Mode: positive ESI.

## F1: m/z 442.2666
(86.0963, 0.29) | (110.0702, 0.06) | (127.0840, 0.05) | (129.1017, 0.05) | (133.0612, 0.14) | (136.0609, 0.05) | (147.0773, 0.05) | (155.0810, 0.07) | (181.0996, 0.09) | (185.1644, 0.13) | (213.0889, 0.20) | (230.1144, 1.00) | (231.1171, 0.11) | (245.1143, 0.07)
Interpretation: C20H36N5O6+; most likely C20H35N5O6 as [M+H]+. No structure assigned. Eluted at 2.1 min.
Ranked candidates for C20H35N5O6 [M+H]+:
- CC(C)CC(N)C(=O)NC(C(=O)N1CCCC1C(=O)NC(CC(N)=O)C(=O)O)C(C)C (in silico) 0.09
- CCC(C)C(N)C(=O)NC(C(=O)N1CCCC1C(=O)NC(CC(N)=O)C(=O)O)C(C)C (in silico) 0.06
- not listed 0.85
Peak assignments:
- 86.0963 = C5H12N+
- 129.1017 = C6H13N2O+
- 133.0612 = C4H9N2O3+
- 147.0773 = C5H11N2O3+
- 155.0810 = C7H11N2O2+
- 185.1644 = C10H21N2O+
- 213.0889 = C12H11N3O+•
- 230.1144 = C9H16N3O4+
- 245.1143 = C10H17N2O5+

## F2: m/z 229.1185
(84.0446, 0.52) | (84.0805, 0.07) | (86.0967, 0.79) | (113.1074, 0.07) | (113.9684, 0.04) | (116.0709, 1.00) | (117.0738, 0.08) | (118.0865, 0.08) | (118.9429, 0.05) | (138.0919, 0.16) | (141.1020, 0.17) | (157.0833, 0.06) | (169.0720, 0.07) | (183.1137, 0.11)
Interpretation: C10H17N2O4+; most likely C10H16N2O4 as [M+H]+. No structure assigned. Likely class: Carboxylic acids and derivatives. Eluted at 2.2 min.
Peak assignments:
- 84.0446 = C4H6NO+
- 84.0805 = C5H10N+
- 86.0967 = C5H12N+
- 113.1074 = C6H13N2+
- 116.0709 = C5H10NO2+
- 118.0865 = C5H12NO2+
- 138.0919 = C8H12NO+
- 141.1020 = C7H13N2O+
- 183.1137 = C9H15N2O2+

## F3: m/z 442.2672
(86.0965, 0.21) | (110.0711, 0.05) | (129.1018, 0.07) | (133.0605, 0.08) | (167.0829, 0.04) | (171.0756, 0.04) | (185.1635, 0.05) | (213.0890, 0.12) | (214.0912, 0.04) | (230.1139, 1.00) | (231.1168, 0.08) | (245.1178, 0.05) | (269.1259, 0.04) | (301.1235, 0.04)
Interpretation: C20H36N5O6+; most likely C20H35N5O6 as [M+H]+. No structure assigned. Eluted at 2.2 min.
Ranked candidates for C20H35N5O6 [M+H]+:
- CC(C)CC(N)C(=O)NC(C(=O)N1CCCC1C(=O)NC(CC(N)=O)C(=O)O)C(C)C (in silico) 0.09
- CCC(C)C(N)C(=O)NC(C(=O)N1CCCC1C(=O)NC(CC(N)=O)C(=O)O)C(C)C (in silico) 0.06
- not listed 0.85
Peak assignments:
- 86.0965 = C5H12N+
- 110.0711 = C5H8N3+
- 129.1018 = C6H13N2O+
- 133.0605 = C4H9N2O3+
- 171.0756 = C7H11N2O3+
- 213.0890 = C12H11N3O+•
- 230.1139 = C9H16N3O4+

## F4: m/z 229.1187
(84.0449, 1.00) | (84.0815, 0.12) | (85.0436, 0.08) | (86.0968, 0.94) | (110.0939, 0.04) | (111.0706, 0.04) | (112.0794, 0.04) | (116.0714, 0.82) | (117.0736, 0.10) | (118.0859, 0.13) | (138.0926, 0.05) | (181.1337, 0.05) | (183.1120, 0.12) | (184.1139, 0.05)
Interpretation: C10H17N2O4+; most likely C10H16N2O4 as [M+H]+. No structure assigned. Likely class: Carboxylic acids and derivatives. Eluted at 2.2 min.
Peak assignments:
- 84.0449 = C4H6NO+
- 84.0815 = C5H10N+
- 86.0968 = C5H12N+
- 116.0714 = C5H10NO2+
- 118.0859 = C5H12NO2+
- 183.1120 = C9H15N2O2+

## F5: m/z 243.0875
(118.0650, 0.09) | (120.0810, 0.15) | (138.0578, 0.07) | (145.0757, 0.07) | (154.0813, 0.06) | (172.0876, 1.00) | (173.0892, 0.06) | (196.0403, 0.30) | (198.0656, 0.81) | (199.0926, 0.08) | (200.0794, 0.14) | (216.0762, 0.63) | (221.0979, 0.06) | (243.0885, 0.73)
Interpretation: C12H11N4O2+; most likely C12H10N4O2 as [M+H]+. No structure assigned. Eluted at 3.0 min.
Ranked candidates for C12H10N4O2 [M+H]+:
- lumichrome, Cc1cc2nc3[nH]c(=O)[nH]c(=O)c3nc2cc1C 0.25
- Cc1cc2nc3[nH]c(=O)c(=O)[nH]c3nc2cc1C 0.04
- not listed 0.71
Peak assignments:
- 118.0650 = C8H8N+
- 145.0757 = C9H9N2+
- 172.0876 = C10H10N3+
- 198.0656 = C11H8N3O+
- 216.0762 = C11H10N3O2+
- 243.0885 = C12H11N4O2+ (precursor)

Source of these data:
Sample origin: Clostridium cadaveris
Acquired on: maXis
Time: 72 h anaerobic incubation
Extract: methanol
Method: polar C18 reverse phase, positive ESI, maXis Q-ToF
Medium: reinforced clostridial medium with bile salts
Material: bacterial culture
Strain: Clostridium cadaveris CC44_001G
Dataset: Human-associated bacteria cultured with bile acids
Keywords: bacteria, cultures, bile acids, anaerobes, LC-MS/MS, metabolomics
